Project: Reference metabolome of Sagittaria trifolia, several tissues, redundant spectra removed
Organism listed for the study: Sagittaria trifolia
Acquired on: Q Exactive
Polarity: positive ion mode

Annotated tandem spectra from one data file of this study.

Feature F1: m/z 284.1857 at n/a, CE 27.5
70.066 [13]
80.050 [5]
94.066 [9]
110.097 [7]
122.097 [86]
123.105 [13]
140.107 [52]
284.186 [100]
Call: The ion is C15H26NO4+. Likely class: Pyrrolizines.
Fragment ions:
70.066 = C4H8N+
80.050 = C5H6N+
94.066 = C6H8N+ (C9H18O4 lost)
110.097 = C7H12N+ (C8H14O4 lost)
122.097 = C8H12N+ (C7H14O4 lost)
140.107 = C8H14NO+ (C7H12O3 lost)
284.186 = C15H26NO4+ precursor

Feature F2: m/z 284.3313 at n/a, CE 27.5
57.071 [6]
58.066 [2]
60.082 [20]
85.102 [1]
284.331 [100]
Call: C19H42N+; most likely C19H42N as [M]+. No structure assigned. Likely class: Organonitrogen compounds.
Chance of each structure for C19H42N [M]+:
cetrimonium, CCCCCCCCCCCCCCCC[N+](C)(C)C, p=17%
none of these, p=83%
Fragment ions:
57.071 = C4H9+
58.066 = C3H8N+
60.082 = C3H10N+
85.102 = C6H13+ (C13H29N lost)
284.331 = C19H42N+ precursor

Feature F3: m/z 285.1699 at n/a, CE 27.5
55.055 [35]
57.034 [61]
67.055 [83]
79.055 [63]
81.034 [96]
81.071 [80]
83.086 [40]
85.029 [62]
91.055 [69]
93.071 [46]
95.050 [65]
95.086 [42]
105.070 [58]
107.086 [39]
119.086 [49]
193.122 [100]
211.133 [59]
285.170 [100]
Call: The ion is C15H25O5+.
Fragment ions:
55.055 = C4H7+
57.034 = C3H5O+
67.055 = C5H7+
79.055 = C6H7+
81.034 = C5H5O+
81.071 = C6H9+
83.086 = C6H11+
85.029 = C4H5O2+
91.055 = C7H7+ (C8H18O5 lost)
93.071 = C7H9+ (C8H16O5 lost)
95.050 = C6H7O+ (C9H18O4 lost)
95.086 = C7H11+ (C8H14O5 lost)
105.070 = C8H9+ (C7H16O5 lost)
107.086 = C8H11+ (C7H14O5 lost)
119.086 = C9H11+ (C6H14O5 lost)
193.122 = C12H17O2+ (C3H8O3 lost)
211.133 = C12H19O3+ (C3H6O2 lost)
285.170 = C15H25O5+ precursor

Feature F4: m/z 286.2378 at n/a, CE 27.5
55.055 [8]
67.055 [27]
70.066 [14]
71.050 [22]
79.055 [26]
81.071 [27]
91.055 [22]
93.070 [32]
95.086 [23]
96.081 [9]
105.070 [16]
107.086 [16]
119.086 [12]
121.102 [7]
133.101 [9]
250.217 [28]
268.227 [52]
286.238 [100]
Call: C16H32NO3+; most likely C16H31NO3 as [M+H]+. No structure assigned.
Fragment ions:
55.055 = C4H7+
67.055 = C5H7+
70.066 = C4H8N+
71.050 = C4H7O+
79.055 = C6H7+
81.071 = C6H9+
91.055 = C7H7+ (C9H25NO3 lost)
93.070 = C7H9+ (C9H23NO3 lost)
95.086 = C7H11+ (C9H21NO3 lost)
96.081 = C6H10N+ (C10H22O3 lost)
105.070 = C8H9+ (C8H23NO3 lost)
107.086 = C8H11+ (C8H21NO3 lost)
119.086 = C9H11+ (C7H21NO3 lost)
121.102 = C9H13+ (C7H19NO3 lost)
133.101 = C10H13+ (C6H19NO3 lost)
250.217 = C16H28NO+ (2 H2O lost)
268.227 = C16H30NO2+ (H2O lost)
286.238 = C16H32NO3+ precursor

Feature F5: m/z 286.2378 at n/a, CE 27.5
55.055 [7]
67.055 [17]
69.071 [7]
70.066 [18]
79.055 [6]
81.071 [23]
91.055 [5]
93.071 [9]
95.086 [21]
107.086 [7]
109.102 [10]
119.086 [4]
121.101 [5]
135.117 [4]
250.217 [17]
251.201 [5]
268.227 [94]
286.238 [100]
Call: C16H32NO3+; most likely C16H31NO3 as [M+H]+. No structure assigned.
Chance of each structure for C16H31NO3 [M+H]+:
CC1NC(CCCCCCCCCC(=O)O)CCC1O (in silico), p=19%
none of these, p=81%
Fragment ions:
55.055 = C4H7+
67.055 = C5H7+
69.071 = C5H9+
70.066 = C4H8N+
79.055 = C6H7+
81.071 = C6H9+
91.055 = C7H7+ (C9H25NO3 lost)
93.071 = C7H9+ (C9H23NO3 lost)
95.086 = C7H11+ (C9H21NO3 lost)
107.086 = C8H11+ (C8H21NO3 lost)
109.102 = C8H13+ (C8H19NO3 lost)
119.086 = C9H11+ (C7H21NO3 lost)
121.101 = C9H13+ (C7H19NO3 lost)
135.117 = C10H15+ (C6H17NO3 lost)
250.217 = C16H28NO+ (2 H2O lost)
251.201 = C16H27O2+ (H2O + NH3 lost)
268.227 = C16H30NO2+ (H2O lost)
286.238 = C16H32NO3+ precursor

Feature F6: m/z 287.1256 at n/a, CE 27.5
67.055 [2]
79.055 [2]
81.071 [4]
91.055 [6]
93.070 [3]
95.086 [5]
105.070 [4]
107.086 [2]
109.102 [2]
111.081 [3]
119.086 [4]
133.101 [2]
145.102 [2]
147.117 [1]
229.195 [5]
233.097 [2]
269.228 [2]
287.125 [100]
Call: C15H20NaO4+; most likely C15H20O4 as [M+Na]+. No structure assigned.
Fragment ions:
67.055 = C5H7+
79.055 = C6H7+
81.071 = C6H9+
91.055 = C7H7+ (C8H13NaO4 lost)
93.070 = C7H9+ (C8H11NaO4 lost)
95.086 = C7H11+ (C8H9NaO4 lost)
105.070 = C8H9+ (C7H11NaO4 lost)
107.086 = C8H11+ (C7H9NaO4 lost)
109.102 = C8H13+ (C7H7NaO4 lost)
111.081 = C7H11O+ (C8H9NaO3 lost)
119.086 = C9H11+ (C6H9NaO4 lost)
133.101 = C10H13+ (C5H7NaO4 lost)
145.102 = C11H13+ (C4H7NaO4 lost)
147.117 = C11H15+ (C4H5NaO4 lost)
287.125 = C15H20NaO4+ precursor

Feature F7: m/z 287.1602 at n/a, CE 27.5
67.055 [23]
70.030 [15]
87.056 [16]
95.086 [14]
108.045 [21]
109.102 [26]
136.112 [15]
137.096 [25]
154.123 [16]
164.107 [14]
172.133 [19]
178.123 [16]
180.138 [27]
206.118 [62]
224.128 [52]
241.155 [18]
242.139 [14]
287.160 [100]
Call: C13H23N2O5+; most likely C13H22N2O5 as [M+H]+. No structure assigned. Likely class: Carboxylic acids and derivatives.
Fragment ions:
67.055 = C5H7+
70.030 = C3H4NO+
87.056 = C3H7N2O+
95.086 = C7H11+ (C6H12N2O5 lost)
108.045 = C6H6NO+ (C7H17NO4 lost)
109.102 = C8H13+ (C5H10N2O5 lost)
136.112 = C9H14N+ (C4H9NO5 lost)
137.096 = C9H13O+ (C4H10N2O4 lost)
154.123 = C9H16NO+ (C4H7NO4 lost)
164.107 = C10H14NO+ (C3H9NO4 lost)
172.133 = C9H18NO2+ (C4H5NO3 lost)
178.123 = C11H16NO+ (C2H7NO4 lost)
180.138 = C11H18NO+ (C2H5NO4 lost)
206.118 = C12H16NO2+ (CH7NO3 lost)
224.128 = C12H18NO3+ (CH5NO2 lost)
241.155 = C12H21N2O3+ (CH2O2 lost)
242.139 = C12H20NO4+ (CH3NO lost)
287.160 = C13H23N2O5+ precursor

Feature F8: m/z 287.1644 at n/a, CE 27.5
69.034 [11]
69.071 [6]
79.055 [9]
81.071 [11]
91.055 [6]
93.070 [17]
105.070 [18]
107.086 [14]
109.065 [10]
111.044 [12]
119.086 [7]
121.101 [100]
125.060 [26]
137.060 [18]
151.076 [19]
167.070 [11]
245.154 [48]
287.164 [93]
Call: The ion is C18H23O3+.
Fragment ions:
69.034 = C4H5O+
69.071 = C5H9+
79.055 = C6H7+
81.071 = C6H9+
91.055 = C7H7+ (C11H16O3 lost)
93.070 = C7H9+ (C11H14O3 lost)
105.070 = C8H9+ (C10H14O3 lost)
107.086 = C8H11+ (C10H12O3 lost)
109.065 = C7H9O+ (C11H14O2 lost)
111.044 = C6H7O2+ (C12H16O lost)
119.086 = C9H11+ (C9H12O3 lost)
121.101 = C9H13+ (C9H10O3 lost)
125.060 = C7H9O2+ (C11H14O lost)
137.060 = C8H9O2+ (C10H14O lost)
151.076 = C9H11O2+ (C9H12O lost)
167.070 = C9H11O3+ (C9H12 lost)
245.154 = C16H21O2+ (C2H2O lost)
287.164 = C18H23O3+ precursor

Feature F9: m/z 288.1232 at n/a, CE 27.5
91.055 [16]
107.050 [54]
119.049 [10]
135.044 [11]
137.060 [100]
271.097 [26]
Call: The ion is C16H18NO4+. Likely class: Phenols.
Fragment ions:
91.055 = C7H7+ (C9H11NO4 lost)
107.050 = C7H7O+ (C9H11NO3 lost)
119.049 = C8H7O+ (C8H11NO3 lost)
135.044 = C8H7O2+ (C8H11NO2 lost)
137.060 = C8H9O2+ (C8H9NO2 lost)
271.097 = C16H15O4+ (NH3 lost)

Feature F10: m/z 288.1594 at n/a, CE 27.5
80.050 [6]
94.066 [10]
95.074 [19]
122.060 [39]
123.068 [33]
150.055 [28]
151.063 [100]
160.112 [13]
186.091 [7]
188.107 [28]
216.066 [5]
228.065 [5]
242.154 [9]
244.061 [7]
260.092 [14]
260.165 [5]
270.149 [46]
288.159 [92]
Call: The ion is C17H22NO3+.
Fragment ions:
80.050 = C5H6N+
94.066 = C6H8N+ (C11H14O3 lost)
122.060 = C7H8NO+ (C10H14O2 lost)
123.068 = C7H9NO+•
150.055 = C8H8NO2+ (C9H14O lost)
151.063 = C8H9NO2+•
160.112 = C11H14N+ (C6H8O3 lost)
186.091 = C12H12NO+ (C5H10O2 lost)
188.107 = C12H14NO+ (C5H8O2 lost)
216.066 = C12H10NO3+ (C5H12 lost)
242.154 = C16H20NO+ (CH2O2 lost)
260.165 = C16H22NO2+ (CO lost)
270.149 = C17H20NO2+ (H2O lost)
288.159 = C17H22NO3+ precursor

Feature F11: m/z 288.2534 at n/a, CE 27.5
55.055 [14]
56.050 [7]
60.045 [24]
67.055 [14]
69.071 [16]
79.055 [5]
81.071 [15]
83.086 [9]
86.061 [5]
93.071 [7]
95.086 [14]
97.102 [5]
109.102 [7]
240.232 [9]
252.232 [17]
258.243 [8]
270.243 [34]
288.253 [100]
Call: C16H34NO3+; most likely C16H33NO3 as [M+H]+. No structure assigned.
Fragment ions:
55.055 = C4H7+
56.050 = C3H6N+
60.045 = C2H6NO+
67.055 = C5H7+
69.071 = C5H9+
79.055 = C6H7+
81.071 = C6H9+
83.086 = C6H11+
86.061 = C4H8NO+
93.071 = C7H9+ (C9H25NO3 lost)
95.086 = C7H11+ (C9H23NO3 lost)
97.102 = C7H13+ (C9H21NO3 lost)
109.102 = C8H13+ (C8H21NO3 lost)
240.232 = C15H30NO+ (CH4O2 lost)
252.232 = C16H30NO+ (2 H2O lost)
258.243 = C15H32NO2+ (CH2O lost)
270.243 = C16H32NO2+ (H2O lost)
288.253 = C16H34NO3+ precursor

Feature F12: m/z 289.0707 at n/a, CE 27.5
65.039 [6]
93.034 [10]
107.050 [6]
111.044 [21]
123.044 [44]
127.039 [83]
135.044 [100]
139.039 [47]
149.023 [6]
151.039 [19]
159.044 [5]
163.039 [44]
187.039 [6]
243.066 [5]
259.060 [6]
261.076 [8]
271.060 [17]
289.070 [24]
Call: Level 3: related to the [M+H]+ ion of Dihydrodaidzein, O=C1c2ccc(O)cc2OCC1c1ccc(O)cc1, with +O2 (+31.9898 Da). Likely C15H12O6, observed as [M+H]+. The scaffold is a hypothesis.
Fragment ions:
107.050 = C7H7O+ (C8H6O5 lost)
111.044 = C6H7O2+ (C9H6O4 lost)
123.044 = C7H7O2+ (C8H6O4 lost)
127.039 = C6H7O3+ (C9H6O3 lost)
135.044 = C8H7O2+ (C7H6O4 lost)
139.039 = C7H7O3+ (C8H6O3 lost)
151.039 = C8H7O3+ (C7H6O3 lost)
163.039 = C9H7O3+ (C6H6O3 lost)
243.066 = C14H11O4+ (CH2O2 lost)
259.060 = C14H11O5+ (CH2O lost)
261.076 = C14H13O5+ (CO lost)
271.060 = C15H11O5+ (H2O lost)
289.070 = C15H13O6+ precursor

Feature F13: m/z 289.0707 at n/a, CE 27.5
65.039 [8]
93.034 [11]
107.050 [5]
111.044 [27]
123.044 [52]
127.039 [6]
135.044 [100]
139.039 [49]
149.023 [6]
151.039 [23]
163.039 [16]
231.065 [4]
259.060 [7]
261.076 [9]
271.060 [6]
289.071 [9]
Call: C15H13O6+; most likely C15H12O6 as [M+H]+. No structure assigned.
Chance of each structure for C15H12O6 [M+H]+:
2-(3,4-dihydroxyphenyl)-2H-chromene-3,5,7-triol, OC1=Cc2c(O)cc(O)cc2OC1c1ccc(O)c(O)c1, p=11%
O=C1Oc2cc(O)cc(O)c2CC1c1ccc(O)cc1O, p=3%
2-(2,6-dihydroxyphenyl)-5,7-dihydroxy-4H-chromen-3-one, O=C1Cc2c(O)cc(O)cc2OC1c1c(O)cccc1O, p=3%
none of these, p=83%
Fragment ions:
65.039 = C5H5+
93.034 = C6H5O+ (C9H8O5 lost)
107.050 = C7H7O+ (C8H6O5 lost)
111.044 = C6H7O2+ (C9H6O4 lost)
123.044 = C7H7O2+ (C8H6O4 lost)
127.039 = C6H7O3+ (C9H6O3 lost)
135.044 = C8H7O2+ (C7H6O4 lost)
139.039 = C7H7O3+ (C8H6O3 lost)
149.023 = C8H5O3+ (C7H8O3 lost)
151.039 = C8H7O3+ (C7H6O3 lost)
163.039 = C9H7O3+ (C6H6O3 lost)
231.065 = C13H11O4+ (C2H2O2 lost)
259.060 = C14H11O5+ (CH2O lost)
261.076 = C14H13O5+ (CO lost)
271.060 = C15H11O5+ (H2O lost)
289.071 = C15H13O6+ precursor

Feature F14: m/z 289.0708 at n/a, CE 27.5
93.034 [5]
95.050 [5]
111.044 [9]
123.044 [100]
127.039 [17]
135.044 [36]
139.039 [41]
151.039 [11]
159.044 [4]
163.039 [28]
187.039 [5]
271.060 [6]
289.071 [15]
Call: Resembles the [M+H]+ spectrum of 3`,4,4`,5,7-Pentahydroxyflavan (Oc1cc(O)c2c(c1)OC(c1ccc(O)c(O)c1)CC2O, m/z 291.0863); the precursor differs by -H2. Formula C15H12O6, [M+H]+. The link is tentative.
Fragment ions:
93.034 = C6H5O+ (C9H8O5 lost)
95.050 = C6H7O+ (C9H6O5 lost)
111.044 = C6H7O2+ (C9H6O4 lost)
123.044 = C7H7O2+ (C8H6O4 lost)
127.039 = C6H7O3+ (C9H6O3 lost)
135.044 = C8H7O2+ (C7H6O4 lost)
139.039 = C7H7O3+ (C8H6O3 lost)
151.039 = C8H7O3+ (C7H6O3 lost)
159.044 = C10H7O2+ (C5H6O4 lost)
163.039 = C9H7O3+ (C6H6O3 lost)
187.039 = C11H7O3+ (C4H6O3 lost)
289.071 = C15H13O6+ precursor

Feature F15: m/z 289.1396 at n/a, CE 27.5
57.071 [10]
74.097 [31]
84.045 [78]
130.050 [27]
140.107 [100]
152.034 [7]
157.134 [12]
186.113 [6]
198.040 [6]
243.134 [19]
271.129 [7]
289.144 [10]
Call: C12H21N2O6+; most likely C12H20N2O6 as [M+H]+. No structure assigned. Likely class: Carboxylic acids and derivatives.
Fragment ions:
57.071 = C4H9+
74.097 = C4H12N+
84.045 = C4H6NO+
130.050 = C5H8NO3+ (C7H13NO3 lost)
140.107 = C8H14NO+ (C4H7NO5 lost)
152.034 = C7H6NO3+ (C5H15NO3 lost)
157.134 = C8H17N2O+ (C4H4O5 lost)
186.113 = C9H16NO3+ (C3H5NO3 lost)
243.134 = C11H19N2O4+ (CH2O2 lost)
271.129 = C12H19N2O5+ (H2O lost)

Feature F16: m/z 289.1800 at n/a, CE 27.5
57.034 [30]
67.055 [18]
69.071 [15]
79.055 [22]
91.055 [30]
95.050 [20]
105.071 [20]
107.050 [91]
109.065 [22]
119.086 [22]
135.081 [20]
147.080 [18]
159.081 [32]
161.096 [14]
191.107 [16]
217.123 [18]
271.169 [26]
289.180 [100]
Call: The ion is C18H25O3+.
Fragment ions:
57.034 = C3H5O+
67.055 = C5H7+
69.071 = C5H9+
79.055 = C6H7+
91.055 = C7H7+ (C11H18O3 lost)
95.050 = C6H7O+ (C12H18O2 lost)
105.071 = C8H9+ (C10H16O3 lost)
107.050 = C7H7O+ (C11H18O2 lost)
109.065 = C7H9O+ (C11H16O2 lost)
119.086 = C9H11+ (C9H14O3 lost)
135.081 = C9H11O+ (C9H14O2 lost)
147.080 = C10H11O+ (C8H14O2 lost)
159.081 = C11H11O+ (C7H14O2 lost)
161.096 = C11H13O+ (C7H12O2 lost)
191.107 = C12H15O2+ (C6H10O lost)
217.123 = C14H17O2+ (C4H8O lost)
271.169 = C18H23O2+ (H2O lost)
289.180 = C18H25O3+ precursor

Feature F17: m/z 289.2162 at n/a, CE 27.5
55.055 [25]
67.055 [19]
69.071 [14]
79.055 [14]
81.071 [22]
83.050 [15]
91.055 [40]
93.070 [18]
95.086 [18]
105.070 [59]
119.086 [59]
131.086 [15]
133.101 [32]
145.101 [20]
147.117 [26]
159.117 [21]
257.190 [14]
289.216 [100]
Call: The ion is C19H29O2+.
Fragment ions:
55.055 = C4H7+
67.055 = C5H7+
69.071 = C5H9+
79.055 = C6H7+
81.071 = C6H9+
83.050 = C5H7O+
91.055 = C7H7+ (C12H22O2 lost)
93.070 = C7H9+ (C12H20O2 lost)
95.086 = C7H11+ (C12H18O2 lost)
105.070 = C8H9+ (C11H20O2 lost)
119.086 = C9H11+ (C10H18O2 lost)
131.086 = C10H11+ (C9H18O2 lost)
133.101 = C10H13+ (C9H16O2 lost)
145.101 = C11H13+ (C8H16O2 lost)
147.117 = C11H15+ (C8H14O2 lost)
159.117 = C12H15+ (C7H14O2 lost)
257.190 = C18H25O+ (CH4O lost)
289.216 = C19H29O2+ precursor

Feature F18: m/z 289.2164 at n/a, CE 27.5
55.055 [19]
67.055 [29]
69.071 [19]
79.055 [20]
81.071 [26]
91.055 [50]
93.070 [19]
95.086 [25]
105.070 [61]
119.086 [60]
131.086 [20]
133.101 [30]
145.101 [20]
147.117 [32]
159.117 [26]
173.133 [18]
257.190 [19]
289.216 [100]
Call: The ion is C19H29O2+.
Fragment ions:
55.055 = C4H7+
67.055 = C5H7+
69.071 = C5H9+
79.055 = C6H7+
81.071 = C6H9+
91.055 = C7H7+ (C12H22O2 lost)
93.070 = C7H9+ (C12H20O2 lost)
95.086 = C7H11+ (C12H18O2 lost)
105.070 = C8H9+ (C11H20O2 lost)
119.086 = C9H11+ (C10H18O2 lost)
131.086 = C10H11+ (C9H18O2 lost)
133.101 = C10H13+ (C9H16O2 lost)
145.101 = C11H13+ (C8H16O2 lost)
147.117 = C11H15+ (C8H14O2 lost)
159.117 = C12H15+ (C7H14O2 lost)
173.133 = C13H17+ (C6H12O2 lost)
257.190 = C18H25O+ (CH4O lost)
289.216 = C19H29O2+ precursor

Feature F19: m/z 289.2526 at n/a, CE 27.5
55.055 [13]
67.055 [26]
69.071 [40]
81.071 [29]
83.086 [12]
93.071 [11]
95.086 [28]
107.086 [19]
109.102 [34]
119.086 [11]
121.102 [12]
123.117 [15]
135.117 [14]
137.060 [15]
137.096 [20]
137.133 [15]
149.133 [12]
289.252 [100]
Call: The ion is C20H33O+.
Fragment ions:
55.055 = C4H7+
67.055 = C5H7+
69.071 = C5H9+
81.071 = C6H9+
83.086 = C6H11+
93.071 = C7H9+ (C13H24O lost)
95.086 = C7H11+ (C13H22O lost)
107.086 = C8H11+ (C12H22O lost)
109.102 = C8H13+ (C12H20O lost)
119.086 = C9H11+ (C11H22O lost)
121.102 = C9H13+ (C11H20O lost)
123.117 = C9H15+ (C11H18O lost)
135.117 = C10H15+ (C10H18O lost)
137.096 = C9H13O+ (C11H20 lost)
137.133 = C10H17+ (C10H16O lost)
149.133 = C11H17+ (C9H16O lost)
289.252 = C20H33O+ precursor

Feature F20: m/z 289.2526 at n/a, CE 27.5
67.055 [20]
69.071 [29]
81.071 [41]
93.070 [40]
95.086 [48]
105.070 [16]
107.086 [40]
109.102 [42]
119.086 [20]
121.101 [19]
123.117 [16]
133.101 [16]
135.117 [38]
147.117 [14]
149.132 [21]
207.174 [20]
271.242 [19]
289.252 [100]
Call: The ion is C20H33O+.
Fragment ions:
67.055 = C5H7+
69.071 = C5H9+
81.071 = C6H9+
93.070 = C7H9+ (C13H24O lost)
95.086 = C7H11+ (C13H22O lost)
105.070 = C8H9+ (C12H24O lost)
107.086 = C8H11+ (C12H22O lost)
109.102 = C8H13+ (C12H20O lost)
119.086 = C9H11+ (C11H22O lost)
121.101 = C9H13+ (C11H20O lost)
123.117 = C9H15+ (C11H18O lost)
133.101 = C10H13+ (C10H20O lost)
135.117 = C10H15+ (C10H18O lost)
147.117 = C11H15+ (C9H18O lost)
149.132 = C11H17+ (C9H16O lost)
207.174 = C14H23O+ (C6H10 lost)
271.242 = C20H31+ (H2O lost)
289.252 = C20H33O+ precursor

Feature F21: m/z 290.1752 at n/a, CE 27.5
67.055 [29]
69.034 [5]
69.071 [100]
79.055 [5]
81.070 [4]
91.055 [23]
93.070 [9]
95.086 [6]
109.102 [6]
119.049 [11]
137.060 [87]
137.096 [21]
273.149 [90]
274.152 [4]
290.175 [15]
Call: The ion is C17H24NO3+.
Fragment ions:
67.055 = C5H7+
69.034 = C4H5O+
69.071 = C5H9+
79.055 = C6H7+
81.070 = C6H9+
91.055 = C7H7+ (C10H17NO3 lost)
93.070 = C7H9+ (C10H15NO3 lost)
95.086 = C7H11+ (C10H13NO3 lost)
109.102 = C8H13+ (C9H11NO3 lost)
119.049 = C8H7O+ (C9H17NO2 lost)
137.060 = C8H9O2+ (C9H15NO lost)
137.096 = C9H13O+ (C8H11NO2 lost)
273.149 = C17H21O3+ (NH3 lost)
290.175 = C17H24NO3+ precursor

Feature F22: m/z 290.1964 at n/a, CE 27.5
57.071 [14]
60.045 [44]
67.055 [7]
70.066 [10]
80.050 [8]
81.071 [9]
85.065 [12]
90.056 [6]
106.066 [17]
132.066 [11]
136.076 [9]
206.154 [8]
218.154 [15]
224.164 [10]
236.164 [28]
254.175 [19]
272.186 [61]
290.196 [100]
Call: C14H28NO5+; most likely C14H27NO5 as [M+H]+. No structure assigned.
Fragment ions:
57.071 = C4H9+
60.045 = C2H6NO+
67.055 = C5H7+
70.066 = C4H8N+
80.050 = C5H6N+
81.071 = C6H9+
85.065 = C5H9O+
90.056 = C3H8NO2+
106.066 = C7H8N+ (C7H20O5 lost)
132.066 = C5H10NO3+ (C9H18O2 lost)
136.076 = C8H10NO+ (C6H18O4 lost)
206.154 = C13H20NO+ (CH8O4 lost)
218.154 = C14H20NO+ (H8O4 lost)
224.164 = C13H22NO2+ (CH6O3 lost)
236.164 = C14H22NO2+ (3 H2O lost)
254.175 = C14H24NO3+ (2 H2O lost)
272.186 = C14H26NO4+ (H2O lost)
290.196 = C14H28NO5+ precursor

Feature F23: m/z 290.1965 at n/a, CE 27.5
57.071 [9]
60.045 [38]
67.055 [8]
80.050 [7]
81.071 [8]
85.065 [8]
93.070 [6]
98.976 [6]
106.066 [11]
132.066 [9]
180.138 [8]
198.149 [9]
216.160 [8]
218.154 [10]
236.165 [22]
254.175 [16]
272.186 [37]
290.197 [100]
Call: C14H28NO5+; most likely C14H27NO5 as [M+H]+. No structure assigned.
Fragment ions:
57.071 = C4H9+
60.045 = C2H6NO+
67.055 = C5H7+
80.050 = C5H6N+
81.071 = C6H9+
85.065 = C5H9O+
93.070 = C7H9+ (C7H19NO5 lost)
106.066 = C7H8N+ (C7H20O5 lost)
132.066 = C5H10NO3+ (C9H18O2 lost)
180.138 = C11H18NO+ (C3H10O4 lost)
198.149 = C11H20NO2+ (C3H8O3 lost)
216.160 = C11H22NO3+ (C3H6O2 lost)
218.154 = C14H20NO+ (H8O4 lost)
236.165 = C14H22NO2+ (3 H2O lost)
254.175 = C14H24NO3+ (2 H2O lost)
272.186 = C14H26NO4+ (H2O lost)
290.197 = C14H28NO5+ precursor

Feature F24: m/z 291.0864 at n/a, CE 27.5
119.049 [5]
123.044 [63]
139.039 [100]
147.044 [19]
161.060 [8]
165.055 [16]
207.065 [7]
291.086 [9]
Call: C15H14O6, seen as [M+H]+. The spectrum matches epicatechin, Oc1cc(O)c2c(c1)OC(c1ccc(O)c(O)c1)C(O)C2 (MSI level 2). Alternative with the same formula: 3`,4,4`,5,7-Pentahydroxyflavan (Oc1cc(O)c2c(c1)OC(c1ccc(O)c(O)c1)CC2O). Compound class: Flavonoids.
Fragment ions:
119.049 = C8H7O+ (C7H8O5 lost)
123.044 = C7H7O2+ (C8H8O4 lost)
139.039 = C7H7O3+ (C8H8O3 lost)
147.044 = C9H7O2+ (C6H8O4 lost)
161.060 = C10H9O2+ (C5H6O4 lost)
165.055 = C9H9O3+ (C6H6O3 lost)
207.065 = C11H11O4+ (C4H4O2 lost)
291.086 = C15H15O6+ precursor

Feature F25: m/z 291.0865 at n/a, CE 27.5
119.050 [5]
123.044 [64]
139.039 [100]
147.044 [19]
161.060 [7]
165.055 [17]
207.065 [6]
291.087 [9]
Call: epicatechin, C15H14O6, [M+H]+, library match (level 2). SMILES Oc1cc(O)c2c(c1)OC(c1ccc(O)c(O)c1)C(O)C2 Could also be 3`,4,4`,5,7-Pentahydroxyflavan (Oc1cc(O)c2c(c1)OC(c1ccc(O)c(O)c1)CC2O). Compound class: Flavonoids.
Fragment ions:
119.050 = C8H7O+ (C7H8O5 lost)
123.044 = C7H7O2+ (C8H8O4 lost)
139.039 = C7H7O3+ (C8H8O3 lost)
147.044 = C9H7O2+ (C6H8O4 lost)
161.060 = C10H9O2+ (C5H6O4 lost)
165.055 = C9H9O3+ (C6H6O3 lost)
207.065 = C11H11O4+ (C4H4O2 lost)
291.087 = C15H15O6+ precursor

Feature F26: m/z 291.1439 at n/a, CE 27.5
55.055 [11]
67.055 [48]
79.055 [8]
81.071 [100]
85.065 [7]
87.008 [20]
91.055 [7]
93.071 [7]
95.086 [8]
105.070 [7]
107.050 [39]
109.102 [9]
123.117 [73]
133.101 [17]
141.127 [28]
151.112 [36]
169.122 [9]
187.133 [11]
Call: C13H23O7+; most likely C13H22O7 as [M+H]+. No structure assigned.
Fragment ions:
55.055 = C4H7+
67.055 = C5H7+
79.055 = C6H7+
81.071 = C6H9+
85.065 = C5H9O+
87.008 = C3H3O3+
91.055 = C7H7+
93.071 = C7H9+ (C6H14O7 lost)
95.086 = C7H11+ (C6H12O7 lost)
105.070 = C8H9+ (C5H14O7 lost)
107.050 = C7H7O+ (C6H16O6 lost)
109.102 = C8H13+ (C5H10O7 lost)
123.117 = C9H15+ (C4H8O7 lost)
133.101 = C10H13+ (C3H10O7 lost)
141.127 = C9H17O+ (C4H6O6 lost)
151.112 = C10H15O+ (C3H8O6 lost)
169.122 = C10H17O2+ (C3H6O5 lost)
187.133 = C10H19O3+ (C3H4O4 lost)

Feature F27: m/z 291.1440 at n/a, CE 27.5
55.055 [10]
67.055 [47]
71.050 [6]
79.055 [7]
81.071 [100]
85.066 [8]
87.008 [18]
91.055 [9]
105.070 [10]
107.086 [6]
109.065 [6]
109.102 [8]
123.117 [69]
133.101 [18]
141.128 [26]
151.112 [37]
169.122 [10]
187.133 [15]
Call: C13H23O7+; most likely C13H22O7 as [M+H]+. No structure assigned.
Fragment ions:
55.055 = C4H7+
67.055 = C5H7+
71.050 = C4H7O+
79.055 = C6H7+
81.071 = C6H9+
85.066 = C5H9O+
87.008 = C3H3O3+
91.055 = C7H7+
105.070 = C8H9+ (C5H14O7 lost)
107.086 = C8H11+ (C5H12O7 lost)
109.065 = C7H9O+ (C6H14O6 lost)
109.102 = C8H13+ (C5H10O7 lost)
123.117 = C9H15+ (C4H8O7 lost)
133.101 = C10H13+ (C3H10O7 lost)
141.128 = C9H17O+ (C4H6O6 lost)
151.112 = C10H15O+ (C3H8O6 lost)
169.122 = C10H17O2+ (C3H6O5 lost)
187.133 = C10H19O3+ (C3H4O4 lost)

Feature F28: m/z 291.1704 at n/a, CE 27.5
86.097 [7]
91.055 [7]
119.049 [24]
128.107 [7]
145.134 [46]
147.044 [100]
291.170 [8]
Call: C16H23N2O3+; most likely C16H22N2O3 as [M+H]+. No structure assigned. Likely class: Cinnamic acids and derivatives.
Chance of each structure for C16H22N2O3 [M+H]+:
CC(=O)NCCCCCNC(=O)C=Cc1ccc(O)cc1 (in silico), p=20%
none of these, p=80%
Fragment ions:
86.097 = C5H12N+
91.055 = C7H7+
119.049 = C8H7O+ (C8H16N2O2 lost)
128.107 = C7H14NO+ (C9H9NO2 lost)
145.134 = C7H17N2O+ (C9H6O2 lost)
147.044 = C9H7O2+ (C7H16N2O lost)
291.170 = C16H23N2O3+ precursor

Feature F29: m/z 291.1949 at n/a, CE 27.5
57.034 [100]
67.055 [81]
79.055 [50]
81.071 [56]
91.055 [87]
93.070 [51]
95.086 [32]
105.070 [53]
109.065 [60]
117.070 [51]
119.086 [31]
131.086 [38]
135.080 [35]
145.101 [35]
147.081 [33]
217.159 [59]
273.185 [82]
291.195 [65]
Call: The ion is C18H27O3+.
Fragment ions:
57.034 = C3H5O+
67.055 = C5H7+
79.055 = C6H7+
81.071 = C6H9+
91.055 = C7H7+
93.070 = C7H9+ (C11H18O3 lost)
95.086 = C7H11+ (C11H16O3 lost)
105.070 = C8H9+ (C10H18O3 lost)
109.065 = C7H9O+ (C11H18O2 lost)
117.070 = C9H9+ (C9H18O3 lost)
119.086 = C9H11+ (C9H16O3 lost)
131.086 = C10H11+ (C8H16O3 lost)
135.080 = C9H11O+ (C9H16O2 lost)
145.101 = C11H13+ (C7H14O3 lost)
147.081 = C10H11O+ (C8H16O2 lost)
217.159 = C15H21O+ (C3H6O2 lost)
273.185 = C18H25O2+ (H2O lost)
291.195 = C18H27O3+ precursor
